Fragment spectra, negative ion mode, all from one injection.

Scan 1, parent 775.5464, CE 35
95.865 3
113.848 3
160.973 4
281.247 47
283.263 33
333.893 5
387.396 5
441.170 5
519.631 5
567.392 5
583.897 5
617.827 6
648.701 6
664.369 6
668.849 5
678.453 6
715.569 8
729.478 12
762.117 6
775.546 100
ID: Likely formula C42H81O10P ([M-H]-, ion C42H80O10P-). Class: Glycerophospholipids. Confidence 1.00. RT = 423 s.
Fragment ions: 160.973 = C4HO7-; 281.247 = C18H33O2-; 283.263 = C18H35O2-; 387.396 = C28H51-; 775.546 = C42H80O10P- (precursor)

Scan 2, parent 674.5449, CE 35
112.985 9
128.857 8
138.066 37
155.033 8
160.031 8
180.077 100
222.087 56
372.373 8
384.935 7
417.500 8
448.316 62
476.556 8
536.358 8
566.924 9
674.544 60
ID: No annotation. RT = 426 s

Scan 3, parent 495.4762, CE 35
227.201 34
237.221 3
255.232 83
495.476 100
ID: Likely formula C32H64O3 ([M-H]-, ion C32H63O3-). Class: Fatty Acyls. Confidence 0.92. RT = 435 s.
Possible structures for C32H64O3 [M-H]- (probability): 12-hydroxyoctadecyl tetradecanoate, CCCCCCCCCCCCCC(=O)OCCCCCCCCCCCC(O)CCCCCC: 6%; 7-hydroxyoctadecyl tetradecanoate, CCCCCCCCCCCCCC(=O)OCCCCCCC(O)CCCCCCCCCCC: 4%; none of these: 90%
Fragment ions: 227.201 = C14H27O2-; 255.232 = C16H31O2-; 495.476 = C32H63O3- (precursor)

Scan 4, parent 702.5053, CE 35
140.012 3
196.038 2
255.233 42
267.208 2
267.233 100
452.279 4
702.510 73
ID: PE 16:0_17:1, C38H74NO8P, [M-H]-; phosphatidylethanolamine by its class-specific fragments. RT = 440 s.
Fragment ions: 255.233 = C16H31O2-; 267.233 = C17H31O2-; 702.510 = C38H73NO8P- (precursor)

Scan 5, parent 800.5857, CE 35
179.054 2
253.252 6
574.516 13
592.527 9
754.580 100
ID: The ion is C44H82NO11-. Class: Sphingolipids. Confidence 0.98. RT = 441 s.
Fragment ions: 253.252 = C17H33O-; 574.516 = C37H68NO3-; 592.527 = C37H70NO4-; 754.580 = C43H80NO9- (CH2O2 lost)

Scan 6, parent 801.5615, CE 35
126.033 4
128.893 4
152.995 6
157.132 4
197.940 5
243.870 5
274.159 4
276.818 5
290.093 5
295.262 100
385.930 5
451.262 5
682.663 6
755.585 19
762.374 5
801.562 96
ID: Lipid: PG 19:1_19:1 (C44H83O10P, [M-H]-). RT = 444 s.
Fragment ions: 152.995 = C3H6O5P-; 295.262 = C19H35O2-; 801.562 = C44H82O10P- (precursor)

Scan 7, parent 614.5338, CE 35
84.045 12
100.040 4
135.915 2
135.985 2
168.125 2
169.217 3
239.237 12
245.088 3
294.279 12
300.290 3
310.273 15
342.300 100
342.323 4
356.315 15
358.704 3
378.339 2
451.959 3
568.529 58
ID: The ion is C36H72NO6-. Class: Sphingolipids. Confidence 1.00. RT = 445 s.
Fragment ions: 84.045 = C4H6NO-; 239.237 = C16H31O-; 294.279 = C19H36NO-; 310.273 = C19H36NO2-; 342.300 = C20H40NO3-; 356.315 = C21H42NO3-; 568.529 = C35H70NO4- (CH2O2 lost)

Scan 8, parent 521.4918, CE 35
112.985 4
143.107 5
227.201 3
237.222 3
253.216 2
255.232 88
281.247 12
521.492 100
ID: Likely formula C34H66O3 ([M-H]-, ion C34H65O3-). Class: Fatty Acyls. Confidence 0.98. RT = 446 s.
Possible structures for C34H66O3 [M-H]- (probability): [(Z,12R)-12-hydroxyoctadec-9-enyl] hexadecanoate, CCCCCCCCCCCCCCCC(=O)OCCCCCCCCC=CCC(O)CCCCCC: 20%; 16-hydroxyhexadecyl (Z)-octadec-9-enoate, CCCCCCCCC=CCCCCCCCC(=O)OCCCCCCCCCCCCCCCCO: 10%; 18-hydroxyoctadecyl (Z)-hexadec-9-enoate, CCCCCCC=CCCCCCCCC(=O)OCCCCCCCCCCCCCCCCCCO: 8%; hexadecyl (Z,12R)-12-hydroxyoctadec-9-enoate, CCCCCCCCCCCCCCCCOC(=O)CCCCCCCC=CCC(O)CCCCCC: 6%; none of these: 56%
Fragment ions: 143.107 = C8H15O2-; 255.232 = C16H31O2-; 281.247 = C18H33O2-; 521.492 = C34H65O3- (precursor)

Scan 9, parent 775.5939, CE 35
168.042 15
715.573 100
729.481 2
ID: Level 3: SM 36:1;O2 | C41H83N2O6P | [M+HCOO]-. RT = 447 s.
Fragment ions: 168.042 = C4H11NO4P-; 715.573 = C40H80N2O6P- (C2H4O2 lost)

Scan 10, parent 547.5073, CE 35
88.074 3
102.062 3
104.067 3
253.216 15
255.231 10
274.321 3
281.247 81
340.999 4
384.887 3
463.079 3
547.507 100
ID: Likely formula C36H68O3 ([M-H]-, ion C36H67O3-). Confidence 0.97. RT = 451 s.
Fragment ions: 253.216 = C16H29O2-; 255.231 = C16H31O2-; 281.247 = C18H33O2-; 547.507 = C36H67O3- (precursor)

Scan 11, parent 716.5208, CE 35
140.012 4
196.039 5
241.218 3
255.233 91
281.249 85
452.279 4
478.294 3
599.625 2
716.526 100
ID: Lipid: PE 16:0_18:1 (C39H76NO8P, [M-H]-). RT = 457 s.
Fragment ions: 255.233 = C16H31O2-; 281.249 = C18H33O2-; 452.279 = C21H43NO7P-; 716.526 = C39H75NO8P- (precursor)

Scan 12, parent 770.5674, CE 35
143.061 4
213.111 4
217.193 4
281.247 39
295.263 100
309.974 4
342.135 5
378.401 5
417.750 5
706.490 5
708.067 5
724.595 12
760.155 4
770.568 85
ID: Likely formula C43H82NO8P ([M-H]-, ion C43H81NO8P-). Class: Glycerophospholipids. Confidence 0.96. RT = 491 s.
Fragment ions: 281.247 = C18H33O2-; 295.263 = C19H35O2-; 770.568 = C43H81NO8P- (precursor)

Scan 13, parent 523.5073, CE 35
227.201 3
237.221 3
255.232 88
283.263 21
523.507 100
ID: The ion is C34H67O3-. Class: Fatty Acyls. Confidence 0.99. RT = 494 s.
Fragment ions: 255.232 = C16H31O2-; 283.263 = C18H35O2-; 523.507 = C34H67O3- (precursor)

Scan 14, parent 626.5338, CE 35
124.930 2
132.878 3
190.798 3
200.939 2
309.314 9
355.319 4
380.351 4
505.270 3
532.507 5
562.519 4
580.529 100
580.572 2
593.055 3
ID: The ion is C37H72NO6-. Confidence 0.99. RT = 495 s.
Fragment ions: 309.314 = C21H41O-; 380.351 = C24H46NO2-; 532.507 = C35H66NO2- (C2H6O4 lost); 562.519 = C36H68NO3- (CH2O2 + H2O lost); 580.529 = C36H70NO4- (CH2O2 lost)

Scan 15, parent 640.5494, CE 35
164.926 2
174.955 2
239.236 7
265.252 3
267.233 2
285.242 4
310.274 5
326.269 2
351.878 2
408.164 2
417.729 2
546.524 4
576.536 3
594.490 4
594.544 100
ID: The ion is C38H74NO6-. Confidence 1.00. RT = 499 s.
Fragment ions: 239.236 = C16H31O-; 310.274 = C19H36NO2-; 594.544 = C37H72NO4- (CH2O2 lost)

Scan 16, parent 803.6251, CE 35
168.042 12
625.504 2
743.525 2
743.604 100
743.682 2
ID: Lipid: SM 38:1;O2 (C43H87N2O6P, [M+HCOO]-). RT = 499 s.
Fragment ions: 168.042 = C4H11NO4P-; 743.604 = C42H84N2O6P- (C2H4O2 lost)

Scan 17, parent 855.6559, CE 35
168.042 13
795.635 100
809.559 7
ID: SM 42:3;O2, C47H91N2O6P, [M+HCOO]-; sphingomyelin by its class-specific fragments. Only the total of carbons and double bonds is known. RT = 501 s.
Fragment ions: 168.042 = C4H11NO4P-; 795.635 = C46H88N2O6P- (C2H4O2 lost)

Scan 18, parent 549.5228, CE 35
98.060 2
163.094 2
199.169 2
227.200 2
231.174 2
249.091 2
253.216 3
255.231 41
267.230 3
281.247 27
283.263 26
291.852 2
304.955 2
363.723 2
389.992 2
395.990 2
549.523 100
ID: Likely formula C36H70O3 ([M-H]-, ion C36H69O3-). Confidence 0.96. RT = 502 s.
Possible structures for C36H70O3 [M-H]- (probability): 18-hydroxyoctadecyl (Z)-octadec-9-enoate, CCCCCCCCC=CCCCCCCCC(=O)OCCCCCCCCCCCCCCCCCCO: 8%; [(Z,12R)-12-hydroxyoctadec-9-enyl] octadecanoate, CCCCCCCCCCCCCCCCCC(=O)OCCCCCCCCC=CCC(O)CCCCCC: 8%; hexadecanoyl icosanoate, CCCCCCCCCCCCCCCCCCCC(=O)OC(=O)CCCCCCCCCCCCCCC: 5%; octadecanoyl octadecanoate, CCCCCCCCCCCCCCCCCC(=O)OC(=O)CCCCCCCCCCCCCCCCC: 4%; none of these: 75%
Fragment ions: 199.169 = C12H23O2-; 227.200 = C14H27O2-; 231.174 = C16H23O-; 253.216 = C16H29O2-; 255.231 = C16H31O2-; 267.230 = C17H31O2-; 281.247 = C18H33O2-; 283.263 = C18H35O2-; 549.523 = C36H69O3- (precursor)

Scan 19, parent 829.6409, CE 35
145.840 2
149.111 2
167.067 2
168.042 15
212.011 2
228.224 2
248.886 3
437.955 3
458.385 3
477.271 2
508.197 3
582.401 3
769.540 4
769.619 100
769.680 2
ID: Lipid: SM 40:2;O2 (C45H89N2O6P, [M+HCOO]-). Sum composition; the individual chains are not resolved. RT = 504 s.
Fragment ions: 168.042 = C4H11NO4P-; 769.619 = C44H86N2O6P- (C2H4O2 lost)

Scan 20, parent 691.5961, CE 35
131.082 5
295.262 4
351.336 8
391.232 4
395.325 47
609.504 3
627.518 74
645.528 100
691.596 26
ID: The ion is C42H79N2O5-. Class: Carboxylic acids and derivatives. Confidence 0.98. RT = 505 s.
Fragment ions: 131.082 = C5H11N2O2-; 295.262 = C19H35O2-; 351.336 = C22H43N2O-; 395.325 = C23H43N2O3-; 691.596 = C42H79N2O5- (precursor)

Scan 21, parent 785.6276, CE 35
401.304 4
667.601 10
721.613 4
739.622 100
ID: The ion is C49H85O7-. Confidence 0.99. RT = 506 s.
Fragment ions: 667.601 = C45H79O3-; 739.622 = C48H83O5- (CH2O2 lost)

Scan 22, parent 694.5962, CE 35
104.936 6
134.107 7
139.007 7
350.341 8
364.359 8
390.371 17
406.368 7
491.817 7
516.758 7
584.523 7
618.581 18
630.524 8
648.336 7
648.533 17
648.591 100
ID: The ion is C42H80NO6-. Confidence 1.00. RT = 508 s.
Fragment ions: 350.341 = C23H44NO-; 364.359 = C24H46NO-; 390.371 = C26H48NO-; 406.368 = C26H48NO2-; 584.523 = C35H70NO5-; 618.581 = C40H76NO3- (C2H4O3 lost); 648.591 = C41H78NO4- (CH2O2 lost)

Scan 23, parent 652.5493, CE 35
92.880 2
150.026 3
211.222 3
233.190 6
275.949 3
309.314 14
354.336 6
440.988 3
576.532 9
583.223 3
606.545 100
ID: The ion is C39H74NO6-. Confidence 1.00. RT = 517 s.
Fragment ions: 233.190 = C16H25O-; 309.314 = C21H41O-; 354.336 = C22H44NO2-; 576.532 = C37H70NO3- (C2H4O3 lost); 606.545 = C38H72NO4- (CH2O2 lost)

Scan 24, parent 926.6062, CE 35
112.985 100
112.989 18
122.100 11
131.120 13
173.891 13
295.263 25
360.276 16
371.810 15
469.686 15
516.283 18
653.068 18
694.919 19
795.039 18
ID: The ion is C48H90NNaO12P-. Another ion of the same compound would help confirm this. Confidence 0.98. RT = 517 s.
Fragment ions: 112.985 = C2H2NaO4-; 112.989 = C4HO4-

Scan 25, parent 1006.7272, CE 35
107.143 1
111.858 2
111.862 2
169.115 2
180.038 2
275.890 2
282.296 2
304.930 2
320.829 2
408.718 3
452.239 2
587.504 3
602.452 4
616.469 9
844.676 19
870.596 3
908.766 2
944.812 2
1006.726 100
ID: Unassigned. RT = 524 s

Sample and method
Organism or sample type: Homo sapiens
MS platform: Obitrap ID-X Tribrid
Study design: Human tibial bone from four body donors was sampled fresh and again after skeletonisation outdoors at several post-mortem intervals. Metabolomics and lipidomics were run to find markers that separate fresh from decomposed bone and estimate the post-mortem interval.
Run details: time: 219 days post-mortem; material: tibial bone; decomposition stage: Skeletonised; clinical group: deceased body donor; method: HILIC, negative ESI, metabolomics
Project: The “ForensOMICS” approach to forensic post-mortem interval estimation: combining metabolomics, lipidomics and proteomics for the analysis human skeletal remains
